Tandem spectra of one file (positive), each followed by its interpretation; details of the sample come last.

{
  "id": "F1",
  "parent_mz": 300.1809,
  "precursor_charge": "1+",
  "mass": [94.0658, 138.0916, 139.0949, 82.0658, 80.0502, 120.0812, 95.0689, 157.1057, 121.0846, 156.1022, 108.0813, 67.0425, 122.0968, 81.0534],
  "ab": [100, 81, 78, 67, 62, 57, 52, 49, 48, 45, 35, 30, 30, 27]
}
Ion formula C15H26NO5+; adduct and structure open. Class: Tropane alkaloids. tR 5.6 min.
Peaks: 80.0502 C5H6N+; 82.0658 C5H8N+; 94.0658 C6H8N+; 108.0813 C7H10N+; 120.0812 C8H10N+; 122.0968 C8H12N+; 138.0916 C8H12NO+; 156.1022 C8H14NO2+

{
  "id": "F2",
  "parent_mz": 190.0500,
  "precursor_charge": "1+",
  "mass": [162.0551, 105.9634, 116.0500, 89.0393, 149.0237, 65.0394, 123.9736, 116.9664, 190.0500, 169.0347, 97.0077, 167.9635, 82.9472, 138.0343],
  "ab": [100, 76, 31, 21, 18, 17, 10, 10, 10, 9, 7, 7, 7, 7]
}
Likely formula C10H7NO3 ([M+H]+, ion C10H8NO3+). tR 6.6 min.
Candidates for C10H7NO3 [M+H]+, with the chance of each: Kynurenic acid, O=C(O)c1cc(=O)c2ccccc2[nH]1 (0.17); other (0.83)
Peaks: 65.0394 C5H5+; 89.0393 C7H5+; 116.0500 C8H6N+ (C2H2O3 lost); 149.0237 C8H5O3+ (C2H3N lost); 162.0551 C9H8NO2+ (CO lost); 190.0500 C10H8NO3+ precursor

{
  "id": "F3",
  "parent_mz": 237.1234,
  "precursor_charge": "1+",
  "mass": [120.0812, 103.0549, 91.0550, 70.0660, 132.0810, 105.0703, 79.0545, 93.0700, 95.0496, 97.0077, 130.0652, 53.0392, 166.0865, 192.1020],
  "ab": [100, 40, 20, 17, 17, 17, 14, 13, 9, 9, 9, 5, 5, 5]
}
Likely formula C12H16N2O3 ([M+H]+, ion C12H17N2O3+). tR 5.3 min.
Peaks: 53.0392 C4H5+; 70.0660 C4H8N+; 79.0545 C6H7+; 91.0550 C7H7+; 93.0700 C7H9+; 95.0496 C6H7O+; 103.0549 C8H7+; 105.0703 C8H9+; 120.0812 C8H10N+; 130.0652 C9H8N+; 132.0810 C9H10N+; 166.0865 C9H12NO2+ (C3H5NO lost); 192.1020 C11H14NO2+ (CH3NO lost)

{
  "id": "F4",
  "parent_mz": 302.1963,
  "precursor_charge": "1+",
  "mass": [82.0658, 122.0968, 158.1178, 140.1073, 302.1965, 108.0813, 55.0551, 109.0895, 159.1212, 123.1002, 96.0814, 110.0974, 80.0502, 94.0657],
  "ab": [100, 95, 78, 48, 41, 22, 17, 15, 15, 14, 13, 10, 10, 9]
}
Ion formula C15H28NO5+; adduct and structure open. Class: Pyrrolizidines. tR 5.2 min.
Peaks: 55.0551 C4H7+; 80.0502 C5H6N+; 82.0658 C5H8N+; 94.0657 C6H8N+; 96.0814 C6H10N+; 108.0813 C7H10N+; 110.0974 C7H12N+; 122.0968 C8H12N+; 140.1073 C8H14NO+; 158.1178 C8H16NO2+; 302.1965 C15H28NO5+ precursor

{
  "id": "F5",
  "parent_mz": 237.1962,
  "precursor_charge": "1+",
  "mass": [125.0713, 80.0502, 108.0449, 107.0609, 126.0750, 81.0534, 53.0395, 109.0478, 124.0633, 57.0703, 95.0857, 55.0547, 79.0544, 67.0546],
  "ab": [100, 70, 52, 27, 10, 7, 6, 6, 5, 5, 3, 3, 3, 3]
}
Likely formula C14H24N2O ([M+H]+, ion C14H25N2O+). tR 4.9 min.
Peaks: 53.0395 C4H5+; 57.0703 C4H9+; 80.0502 C5H6N+; 107.0609 C6H7N2+; 108.0449 C6H6NO+; 125.0713 C6H9N2O+

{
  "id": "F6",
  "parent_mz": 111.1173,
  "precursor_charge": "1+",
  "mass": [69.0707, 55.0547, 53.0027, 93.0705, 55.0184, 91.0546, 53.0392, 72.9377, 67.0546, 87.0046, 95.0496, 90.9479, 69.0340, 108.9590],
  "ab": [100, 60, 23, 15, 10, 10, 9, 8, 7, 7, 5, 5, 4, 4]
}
Ion formula C8H15+; adduct and structure open. tR 4.4 min.
Candidates for C8H16O [M+H-H2O]+, with the chance of each: Octanal, CCCCCCCC=O (0.07); 2-Octanone, CCCCCCC(C)=O (0.05); 1-Octen-3-ol, C=CC(O)CCCCC (0.04); other (0.84)
Peaks: 53.0392 C4H5+ (C4H10 lost); 55.0547 C4H7+ (C4H8 lost); 67.0546 C5H7+ (C3H8 lost); 69.0707 C5H9+ (C3H6 lost)

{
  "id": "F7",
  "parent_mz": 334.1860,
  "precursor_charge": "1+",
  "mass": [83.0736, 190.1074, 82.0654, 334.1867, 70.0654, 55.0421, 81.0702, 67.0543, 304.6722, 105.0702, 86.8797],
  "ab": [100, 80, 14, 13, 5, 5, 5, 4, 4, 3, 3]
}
Likely formula C15H27NO7 ([M+H]+, ion C15H28NO7+). tR 6.8 min.
Peaks: 70.0654 C4H8N+; 81.0702 C6H9+; 82.0654 C5H8N+; 190.1074 C8H16NO4+; 334.1867 C15H28NO7+ precursor

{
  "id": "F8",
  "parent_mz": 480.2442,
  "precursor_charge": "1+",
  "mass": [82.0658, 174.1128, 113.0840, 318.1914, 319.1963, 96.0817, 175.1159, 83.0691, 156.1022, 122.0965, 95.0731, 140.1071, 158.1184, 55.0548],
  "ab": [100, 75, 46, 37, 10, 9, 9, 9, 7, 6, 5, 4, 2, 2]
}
Likely formula C21H37NO11 ([M+H]+, ion C21H38NO11+). tR 7.3 min.
Peaks: 82.0658 C5H8N+; 96.0817 C6H10N+; 122.0965 C8H12N+; 140.1071 C8H14NO+; 156.1022 C8H14NO2+; 174.1128 C8H16NO3+; 318.1914 C15H28NO6+

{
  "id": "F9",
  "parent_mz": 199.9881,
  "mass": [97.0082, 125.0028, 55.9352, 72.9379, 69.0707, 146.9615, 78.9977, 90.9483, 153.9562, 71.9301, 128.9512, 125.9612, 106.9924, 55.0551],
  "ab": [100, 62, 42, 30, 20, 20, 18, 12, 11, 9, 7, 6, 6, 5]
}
No annotation. tR 4.0 min.

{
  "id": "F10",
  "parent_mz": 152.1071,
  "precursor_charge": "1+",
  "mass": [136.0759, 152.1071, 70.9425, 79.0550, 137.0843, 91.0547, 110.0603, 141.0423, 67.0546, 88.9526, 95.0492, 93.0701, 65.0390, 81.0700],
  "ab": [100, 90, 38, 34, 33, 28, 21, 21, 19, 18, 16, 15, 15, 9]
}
Ion formula C9H14NO+; adduct and structure open. tR 5.4 min.
Peaks: 65.0390 C5H5+ (C4H9NO lost); 67.0546 C5H7+ (C4H7NO lost); 79.0550 C6H7+ (C3H7NO lost); 81.0700 C6H9+ (C3H5NO lost); 91.0547 C7H7+ (C2H7NO lost); 93.0701 C7H9+ (C2H5NO lost); 95.0492 C6H7O+ (C3H7N lost); 110.0603 C6H8NO+ (C3H6 lost); 136.0759 C8H10NO+ (CH4 lost); 137.0843 C8H11NO+•; 152.1071 C9H14NO+ precursor

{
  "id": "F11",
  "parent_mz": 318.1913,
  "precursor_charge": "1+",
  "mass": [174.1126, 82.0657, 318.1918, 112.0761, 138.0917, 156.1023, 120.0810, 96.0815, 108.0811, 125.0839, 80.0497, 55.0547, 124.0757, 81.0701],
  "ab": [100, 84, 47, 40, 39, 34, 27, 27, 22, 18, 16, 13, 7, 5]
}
Ion formula C15H28NO6+; adduct and structure open. Class: Pyrrolizidines. tR 4.4 min.
Peaks: 55.0547 C4H7+; 80.0497 C5H6N+; 81.0701 C6H9+; 82.0657 C5H8N+; 96.0815 C6H10N+; 108.0811 C7H10N+; 112.0761 C6H10NO+; 120.0810 C8H10N+; 124.0757 C7H10NO+; 138.0917 C8H12NO+; 156.1023 C8H14NO2+; 174.1126 C8H16NO3+; 318.1918 C15H28NO6+ precursor

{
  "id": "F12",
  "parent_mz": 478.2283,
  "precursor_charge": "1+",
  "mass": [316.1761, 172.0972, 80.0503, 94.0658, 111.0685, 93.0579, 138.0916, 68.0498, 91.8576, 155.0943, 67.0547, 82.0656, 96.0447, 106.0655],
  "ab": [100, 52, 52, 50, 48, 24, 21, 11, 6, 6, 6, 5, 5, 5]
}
Likely formula C21H35NO11 ([M+H]+, ion C21H36NO11+). tR 7.1 min.
Peaks: 67.0547 C5H7+; 68.0498 C4H6N+; 80.0503 C5H6N+; 82.0656 C5H8N+; 93.0579 C6H7N+•; 94.0658 C6H8N+; 96.0447 C5H6NO+; 106.0655 C7H8N+; 138.0916 C8H12NO+; 172.0972 C8H14NO3+; 316.1761 C15H26NO6+

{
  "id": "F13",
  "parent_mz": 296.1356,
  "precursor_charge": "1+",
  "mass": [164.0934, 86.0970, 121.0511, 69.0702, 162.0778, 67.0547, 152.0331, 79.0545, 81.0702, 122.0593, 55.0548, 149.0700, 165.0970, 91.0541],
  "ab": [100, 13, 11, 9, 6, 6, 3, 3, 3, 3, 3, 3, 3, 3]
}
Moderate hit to N6,N6-Dimethyladenosine, CN(C)c1ncnc2c1ncn2C1OC(CO)C(O)C1O; C12H17N5O4 as [M+H]+. The formula is firmer than the structure. Belongs to Nucleosides, nucleotides, and analogues / Purine nucleosides. tR 5.7 min.
Peaks: 121.0511 C5H5N4+; 162.0778 C7H8N5+; 164.0934 C7H10N5+

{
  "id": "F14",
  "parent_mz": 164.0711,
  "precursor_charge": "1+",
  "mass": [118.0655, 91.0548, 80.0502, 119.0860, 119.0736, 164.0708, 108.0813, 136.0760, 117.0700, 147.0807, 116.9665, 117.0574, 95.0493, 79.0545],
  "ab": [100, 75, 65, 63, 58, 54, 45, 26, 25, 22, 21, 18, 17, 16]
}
Ion formula C9H10NO2+; adduct and structure open. tR 6.6 min.
Peaks: 79.0545 C6H7+ (C3H3NO2 lost); 80.0502 C5H6N+ (C4H4O2 lost); 91.0548 C7H7+ (C2H3NO2 lost); 95.0493 C6H7O+ (C3H3NO lost); 108.0813 C7H10N+ (C2O2 lost); 117.0574 C8H7N+•; 118.0655 C8H8N+ (CH2O2 lost); 119.0736 C8H9N+•; 136.0760 C8H10NO+ (CO lost); 164.0708 C9H10NO2+ precursor

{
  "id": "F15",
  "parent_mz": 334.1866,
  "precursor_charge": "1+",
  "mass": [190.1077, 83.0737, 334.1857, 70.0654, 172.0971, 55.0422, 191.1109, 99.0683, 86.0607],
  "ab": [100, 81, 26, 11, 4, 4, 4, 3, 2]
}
Likely formula C15H27NO7 ([M+H]+, ion C15H28NO7+). Class: Pyrrolizidines. tR 6.2 min.
Peaks: 70.0654 C4H8N+; 172.0971 C8H14NO3+; 190.1077 C8H16NO4+; 334.1857 C15H28NO7+ precursor

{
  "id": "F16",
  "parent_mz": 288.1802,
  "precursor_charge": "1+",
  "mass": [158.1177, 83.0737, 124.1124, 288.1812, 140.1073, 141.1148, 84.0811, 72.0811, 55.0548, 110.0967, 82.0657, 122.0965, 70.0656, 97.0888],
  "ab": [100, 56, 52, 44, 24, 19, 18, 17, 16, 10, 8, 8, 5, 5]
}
Neutral formula C14H25NO5 ([M+H]+); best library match (4-oxido-2,3,5,6,7,8-hexahydro-1H-pyrrolizin-4-ium-1-yl)methyl 2,3-dihydroxy-3-methylpentanoate, SMILES CCC(C)(O)C(O)C(=O)OCC1CC[N+]2([O-])CCCC12. tR 5.4 min.
Peaks: 55.0548 C4H7+; 70.0656 C4H8N+ pyrrolinium (proline/pyrrolidine immonium); 82.0657 C5H8N+; 84.0811 C5H10N+; 110.0967 C7H12N+; 122.0965 C8H12N+; 124.1124 C8H14N+; 140.1073 C8H14NO+; 158.1177 C8H16NO2+; 288.1812 C14H26NO5+ precursor

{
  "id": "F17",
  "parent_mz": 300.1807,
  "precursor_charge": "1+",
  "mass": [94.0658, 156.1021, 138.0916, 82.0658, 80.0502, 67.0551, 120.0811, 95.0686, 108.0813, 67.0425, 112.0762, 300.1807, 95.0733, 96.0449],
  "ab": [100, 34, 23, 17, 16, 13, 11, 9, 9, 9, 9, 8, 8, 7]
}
Ion formula C15H26NO5+; adduct and structure open. tR 5.0 min.
Peaks: 67.0551 C5H7+; 80.0502 C5H6N+; 82.0658 C5H8N+; 94.0658 C6H8N+; 96.0449 C5H6NO+; 108.0813 C7H10N+; 112.0762 C6H10NO+; 120.0811 C8H10N+; 138.0916 C8H12NO+; 156.1021 C8H14NO2+; 300.1807 C15H26NO5+ precursor

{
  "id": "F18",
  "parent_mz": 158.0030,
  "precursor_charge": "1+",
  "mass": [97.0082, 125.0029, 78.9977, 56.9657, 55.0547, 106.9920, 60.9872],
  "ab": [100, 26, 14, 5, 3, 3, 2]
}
Unassigned. tR 5.7 min.

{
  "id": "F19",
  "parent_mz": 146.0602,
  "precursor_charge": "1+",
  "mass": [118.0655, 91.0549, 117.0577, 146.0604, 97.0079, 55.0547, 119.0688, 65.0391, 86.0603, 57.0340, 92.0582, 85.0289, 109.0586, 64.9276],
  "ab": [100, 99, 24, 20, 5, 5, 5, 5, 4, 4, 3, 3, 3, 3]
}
Ion formula C9H8NO+; adduct and structure open. May be an in-source fragment. tR 5.2 min.
Peaks: 65.0391 C5H5+ (C4H3NO lost); 91.0549 C7H7+ (C2HNO lost); 117.0577 C8H7N+•; 118.0655 C8H8N+ (CO lost); 146.0604 C9H8NO+ precursor

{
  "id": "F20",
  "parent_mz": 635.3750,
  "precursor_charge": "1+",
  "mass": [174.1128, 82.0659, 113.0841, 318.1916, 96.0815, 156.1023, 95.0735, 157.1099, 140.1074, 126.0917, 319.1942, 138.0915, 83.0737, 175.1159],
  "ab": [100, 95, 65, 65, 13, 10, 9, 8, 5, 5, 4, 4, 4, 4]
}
Ion formula C30H55N2O12+; adduct and structure open. Class: Pyrrolizidines. tR 7.7 min.
Peaks: 82.0659 C5H8N+; 96.0815 C6H10N+; 126.0917 C7H12NO+; 140.1074 C8H14NO+; 156.1023 C8H14NO2+; 174.1128 C8H16NO3+; 318.1916 C15H28NO6+

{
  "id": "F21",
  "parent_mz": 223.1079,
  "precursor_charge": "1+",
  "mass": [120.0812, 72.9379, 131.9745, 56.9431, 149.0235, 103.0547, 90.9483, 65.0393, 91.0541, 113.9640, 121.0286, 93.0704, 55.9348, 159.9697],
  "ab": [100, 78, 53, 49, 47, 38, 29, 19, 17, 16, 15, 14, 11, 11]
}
Likely formula C11H14N2O3 ([M+H]+, ion C11H15N2O3+). tR 5.1 min.
Candidates for C11H14N2O3 [M+H]+, with the chance of each: Glycyl-phenylalanine, NCC(=O)NC(Cc1ccccc1)C(=O)O (0.16); other (0.84)
Peaks: 65.0393 C5H5+; 91.0541 C7H7+; 93.0704 C7H9+; 103.0547 C8H7+; 120.0812 C8H10N+; 121.0286 C7H5O2+; 149.0235 C8H5O3+ (C3H10N2 lost)

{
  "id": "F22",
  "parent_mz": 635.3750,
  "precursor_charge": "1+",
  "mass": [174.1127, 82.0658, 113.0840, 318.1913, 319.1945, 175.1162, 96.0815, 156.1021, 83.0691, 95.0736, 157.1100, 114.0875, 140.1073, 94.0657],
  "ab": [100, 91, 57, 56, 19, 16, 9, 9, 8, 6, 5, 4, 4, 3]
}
Ion formula C30H55N2O12+; adduct and structure open. Class: Pyrrolizidines. tR 6.0 min.
Peaks: 82.0658 C5H8N+; 96.0815 C6H10N+; 140.1073 C8H14NO+; 156.1021 C8H14NO2+; 174.1127 C8H16NO3+; 318.1913 C15H28NO6+

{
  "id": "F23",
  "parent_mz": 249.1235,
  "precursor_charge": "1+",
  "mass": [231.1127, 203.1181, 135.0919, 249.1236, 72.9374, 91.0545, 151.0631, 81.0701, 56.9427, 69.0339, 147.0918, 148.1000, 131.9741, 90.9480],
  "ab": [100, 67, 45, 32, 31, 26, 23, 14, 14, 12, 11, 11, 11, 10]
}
Likely formula C13H16N2O3 ([M+H]+, ion C13H17N2O3+). tR 4.7 min.
Peaks: 69.0339 C4H5O+; 81.0701 C6H9+; 91.0545 C7H7+; 135.0919 C8H11N2+; 147.0918 C9H11N2+; 148.1000 C9H12N2+•; 151.0631 C8H9NO2+•; 203.1181 C12H15N2O+ (CH2O2 lost); 231.1127 C13H15N2O2+ (H2O lost); 249.1236 C13H17N2O3+ precursor

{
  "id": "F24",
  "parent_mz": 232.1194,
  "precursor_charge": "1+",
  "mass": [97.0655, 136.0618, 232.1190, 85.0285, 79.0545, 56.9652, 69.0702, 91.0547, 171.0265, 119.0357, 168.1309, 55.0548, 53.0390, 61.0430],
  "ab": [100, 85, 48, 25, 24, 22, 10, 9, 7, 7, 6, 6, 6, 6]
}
Best ion formula, uncertain: C11H14N5O+. tR 4.0 min.
Peaks: 53.0390 C4H5+; 55.0548 C4H7+; 69.0702 C5H9+; 79.0545 C6H7+; 91.0547 C7H7+; 97.0655 C6H9O+; 119.0357 C5H3N4+; 136.0618 C5H6N5+ (C6H8O lost); 232.1190 C11H14N5O+ precursor

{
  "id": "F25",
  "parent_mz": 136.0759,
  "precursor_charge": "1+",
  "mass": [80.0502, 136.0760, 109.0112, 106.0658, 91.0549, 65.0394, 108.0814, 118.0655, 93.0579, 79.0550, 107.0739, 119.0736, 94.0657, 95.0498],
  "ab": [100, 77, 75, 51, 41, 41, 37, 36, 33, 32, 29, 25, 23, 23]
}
Ion formula C8H10NO+; adduct and structure open. tR 4.3 min.
Peaks: 65.0394 C5H5+ (C3H5NO lost); 79.0550 C6H7+ (C2H3NO lost); 80.0502 C5H6N+ (C3H4O lost); 91.0549 C7H7+ (CH3NO lost); 93.0579 C6H7N+•; 94.0657 C6H8N+ (C2H2O lost); 95.0498 C6H7O+ (C2H3N lost); 106.0658 C7H8N+ (CH2O lost); 107.0739 C7H9N+•; 108.0814 C7H10N+ (CO lost); 118.0655 C8H8N+ (H2O lost); 119.0736 C8H9N+•; 136.0760 C8H10NO+ precursor

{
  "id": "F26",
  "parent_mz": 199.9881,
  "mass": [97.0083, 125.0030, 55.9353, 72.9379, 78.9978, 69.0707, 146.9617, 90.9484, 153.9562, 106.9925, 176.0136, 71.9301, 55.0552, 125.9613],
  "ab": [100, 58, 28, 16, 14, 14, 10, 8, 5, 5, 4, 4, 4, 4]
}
No confident match or formula. tR 6.8 min.

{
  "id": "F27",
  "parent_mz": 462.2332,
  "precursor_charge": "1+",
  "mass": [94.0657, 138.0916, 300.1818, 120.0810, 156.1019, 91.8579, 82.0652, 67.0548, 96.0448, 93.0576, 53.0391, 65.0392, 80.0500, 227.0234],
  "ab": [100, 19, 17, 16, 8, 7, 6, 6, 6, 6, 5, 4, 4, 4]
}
Likely formula C21H35NO10 ([M+H]+, ion C21H36NO10+). tR 6.2 min.
Peaks: 53.0391 C4H5+; 65.0392 C5H5+; 67.0548 C5H7+; 80.0500 C5H6N+; 82.0652 C5H8N+; 94.0657 C6H8N+; 96.0448 C5H6NO+; 120.0810 C8H10N+; 138.0916 C8H12NO+; 156.1019 C8H14NO2+; 300.1818 C15H26NO5+

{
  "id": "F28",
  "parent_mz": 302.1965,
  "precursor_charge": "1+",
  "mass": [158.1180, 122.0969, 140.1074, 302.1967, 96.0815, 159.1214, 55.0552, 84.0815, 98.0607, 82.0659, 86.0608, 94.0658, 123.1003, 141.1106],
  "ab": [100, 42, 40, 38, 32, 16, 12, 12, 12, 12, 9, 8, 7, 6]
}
Likely formula C15H27NO5 ([M+H]+, ion C15H28NO5+). Class: Pyrrolizidines. tR 6.3 min.
Candidates for C15H27NO5 [M+H]+, with the chance of each: Megalanthonine, CC(C)C(O)(C(=O)OCC1CCN2CCC(O)C12)C(C)O (0.34); Trachelanthine, CC(C)C(O)(C(=O)OCC1CC[N+]2([O-])CCCC12)C(C)O (0.22); CC(C)C(O)(C(=O)OC1CCN2CCC(CO)C12)C(C)O (0.03); CC(C)C(O)(CO)CC(=O)OCC1CCN2CCC(O)C12 (0.03); other (0.38)
Peaks: 55.0552 C4H7+; 82.0659 C5H8N+; 84.0815 C5H10N+; 86.0608 C4H8NO+; 94.0658 C6H8N+; 96.0815 C6H10N+; 98.0607 C5H8NO+; 122.0969 C8H12N+; 140.1074 C8H14NO+; 158.1180 C8H16NO2+; 302.1967 C15H28NO5+ precursor

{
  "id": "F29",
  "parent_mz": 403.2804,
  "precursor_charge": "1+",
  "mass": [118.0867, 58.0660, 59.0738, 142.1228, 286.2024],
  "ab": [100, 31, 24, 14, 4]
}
Ion formula C20H39N2O6+; adduct and structure open. tR 7.8 min.
Peaks: 58.0660 C3H8N+; 118.0867 C5H12NO2+; 142.1228 C8H16NO+; 286.2024 C15H28NO4+

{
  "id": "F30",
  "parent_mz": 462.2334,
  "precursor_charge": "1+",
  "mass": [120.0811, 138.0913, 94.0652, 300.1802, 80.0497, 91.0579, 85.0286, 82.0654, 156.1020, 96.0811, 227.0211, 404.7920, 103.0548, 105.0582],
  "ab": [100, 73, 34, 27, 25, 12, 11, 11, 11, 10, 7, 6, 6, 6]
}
Likely formula C21H35NO10 ([M+H]+, ion C21H36NO10+). tR 4.5 min.
Peaks: 80.0497 C5H6N+; 82.0654 C5H8N+; 85.0286 C4H5O2+; 94.0652 C6H8N+; 96.0811 C6H10N+; 103.0548 C8H7+; 120.0811 C8H10N+; 138.0913 C8H12NO+; 156.1020 C8H14NO2+

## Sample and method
Instrument: Thermo-Fisher Q-Orbitrap MS/MS
Preparation in this study: UHPLC-Q-Exactive Orbitrap MS/MS of Chinese medicine extracts.
Data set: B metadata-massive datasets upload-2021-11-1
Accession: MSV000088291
